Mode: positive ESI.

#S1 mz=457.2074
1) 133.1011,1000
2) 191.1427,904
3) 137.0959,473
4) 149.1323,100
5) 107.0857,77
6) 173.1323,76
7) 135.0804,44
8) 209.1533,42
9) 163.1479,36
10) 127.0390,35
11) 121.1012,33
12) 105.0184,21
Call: Composition C22H33O10+; not identified further. Likely class: Fatty Acyls. (p = 1.00). Retention 5.2 min.
Annotated peaks: 209.1533 = C13H21O2+; 191.1427 = C13H19O+; 173.1323 = C13H17+; 149.1323 = C11H17+; 137.0959 = C9H13O+; 135.0804 = C9H11O+; 133.1011 = C10H13+; 107.0857 = C8H11+

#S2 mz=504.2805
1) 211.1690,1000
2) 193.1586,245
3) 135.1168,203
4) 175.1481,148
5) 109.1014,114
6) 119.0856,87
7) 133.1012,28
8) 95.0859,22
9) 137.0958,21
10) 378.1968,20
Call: C24H42NO10+; most likely C24H38O10 as [M+NH4]+. No structure assigned. (p = 0.98). Retention 5.2 min.
Annotated peaks: 211.1690 = C13H23O2+; 193.1586 = C13H21O+; 175.1481 = C13H19+; 135.1168 = C10H15+; 119.0856 = C9H11+; 109.1014 = C8H13+

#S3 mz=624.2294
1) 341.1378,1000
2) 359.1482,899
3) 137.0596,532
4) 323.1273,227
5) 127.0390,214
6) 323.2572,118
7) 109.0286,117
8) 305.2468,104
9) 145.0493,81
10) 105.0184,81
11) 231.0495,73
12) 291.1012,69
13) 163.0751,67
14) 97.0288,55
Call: C29H38NO14+; most likely C29H34O14 as [M+NH4]+. No structure assigned. (p = 0.98). Retention 5.3 min.
Annotated peaks: 359.1482 = C20H23O6+; 341.1378 = C20H21O5+; 323.1273 = C20H19O4+; 305.2468 = C20H33O2+; 291.1012 = C19H15O3+; 231.0495 = C9H11O7+; 163.0751 = C10H11O2+; 145.0493 = C6H9O4+; 137.0596 = C8H9O2+; 127.0390 = C6H7O3+; 109.0286 = C6H5O2+; 105.0184 = C3H5O4+; 97.0288 = C5H5O2+

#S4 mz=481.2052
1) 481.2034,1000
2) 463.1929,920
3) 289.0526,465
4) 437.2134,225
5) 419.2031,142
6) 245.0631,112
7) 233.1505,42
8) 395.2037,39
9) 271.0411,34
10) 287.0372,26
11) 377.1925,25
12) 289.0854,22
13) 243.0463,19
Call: C22H34NaO10+; most likely C22H34O10 as [M+Na]+. No structure assigned. (p = 0.98). Retention 5.5 min.
Annotated peaks: 481.2034 = precursor; 463.1929 = C22H32NaO9+ loss of H2O; 437.2134 = C21H34NaO8+ loss of CO2; 419.2031 = C21H32NaO7+ loss of CH2O3; 395.2037 = C19H32NaO7+ loss of C3H2O3; 289.0526 = C9H14NaO9+ loss of C13H20O; 245.0631 = C8H14NaO7+; 233.1505 = C13H22NaO2+
Structure candidates for C22H34O10 [M+Na]+, most likely first: CC1=CC(O)CC(C)(C)C1C=CC(C)OC1OC(COC(=O)CC(=O)O)C(O)C(O)C1O (in silico) 10%; CC1=C(C=CC(C)O)C(C)(C)CC(OC2OC(COC(=O)CC(=O)O)C(O)C(O)C2O)C1 (in silico) 4%; none of these 86%

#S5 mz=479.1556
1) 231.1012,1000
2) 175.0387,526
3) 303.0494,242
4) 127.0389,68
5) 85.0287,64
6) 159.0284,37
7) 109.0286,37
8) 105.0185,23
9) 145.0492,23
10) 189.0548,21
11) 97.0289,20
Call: C23H27O11+; most likely C23H26O11 as [M+H]+. No structure assigned. (p = 0.96). Retention 5.5 min.
Annotated peaks: 303.0494 = C15H11O7+ loss of C8H16O4; 231.1012 = C14H15O3+; 175.0387 = C10H7O3+; 127.0389 = C6H7O3+; 85.0287 = C4H5O2+

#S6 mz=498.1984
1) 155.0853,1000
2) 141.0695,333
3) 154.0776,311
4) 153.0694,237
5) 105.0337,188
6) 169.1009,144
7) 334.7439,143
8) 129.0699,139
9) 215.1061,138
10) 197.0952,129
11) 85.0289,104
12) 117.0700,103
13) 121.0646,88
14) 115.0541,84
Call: C23H32NO11+; most likely C23H28O11 as [M+NH4]+. No structure assigned. (p = 0.92). Retention 5.6 min.
Annotated peaks: 215.1061 = C14H15O2+; 169.1009 = C13H13+; 155.0853 = C12H11+; 154.0776 = C12H10+•; 153.0694 = C12H9+; 141.0695 = C11H9+; 129.0699 = C10H9+; 121.0646 = C8H9O+; 117.0700 = C9H9+; 115.0541 = C9H7+; 105.0337 = C7H5O+; 85.0289 = C4H5O2+

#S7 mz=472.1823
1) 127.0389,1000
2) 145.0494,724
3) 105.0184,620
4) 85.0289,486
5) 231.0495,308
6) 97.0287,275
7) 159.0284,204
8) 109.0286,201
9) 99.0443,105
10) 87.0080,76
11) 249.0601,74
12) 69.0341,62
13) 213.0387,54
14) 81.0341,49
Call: C21H30NO11+; most likely C21H26O11 as [M+NH4]+. No structure assigned. (p = 0.99). Retention 5.7 min.
Annotated peaks: 249.0601 = C9H13O8+; 231.0495 = C9H11O7+; 213.0387 = C9H9O6+; 159.0284 = C6H7O5+; 145.0494 = C6H9O4+; 127.0389 = C6H7O3+; 109.0286 = C6H5O2+; 105.0184 = C3H5O4+; 99.0443 = C5H7O2+; 97.0287 = C5H5O2+; 87.0080 = C3H3O3+; 85.0289 = C4H5O2+; 81.0341 = C5H5O+; 69.0341 = C4H5O+

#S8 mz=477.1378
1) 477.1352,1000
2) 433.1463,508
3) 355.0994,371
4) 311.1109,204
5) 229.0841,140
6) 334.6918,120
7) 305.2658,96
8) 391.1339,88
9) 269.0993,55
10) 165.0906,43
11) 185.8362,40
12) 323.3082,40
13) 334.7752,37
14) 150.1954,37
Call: C21H26NaO11+; most likely C21H26O11 as [M+Na]+. No structure assigned. (p = 0.95). Retention 5.7 min.
Annotated peaks: 477.1352 = precursor; 433.1463 = C20H26NaO9+ loss of CO2; 355.0994 = C14H20NaO9+ loss of C7H6O2; 311.1109 = C13H20NaO7+ loss of C8H6O4; 269.0993 = C11H18NaO6+; 229.0841 = C12H14NaO3+; 165.0906 = C10H13O2+
Structure candidates for C21H26O11 [M+Na]+, most likely first: CC(=CCOC(=O)c1ccccc1)COC1OC(COC(=O)CC(=O)O)C(O)C(O)C1O (in silico) 15%; none of these 85%

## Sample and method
Source: Anethum foeniculum
Instrument: Orbitrap Fusion
Sample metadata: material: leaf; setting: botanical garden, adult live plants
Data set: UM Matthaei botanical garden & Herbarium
Tags: Plant peptides
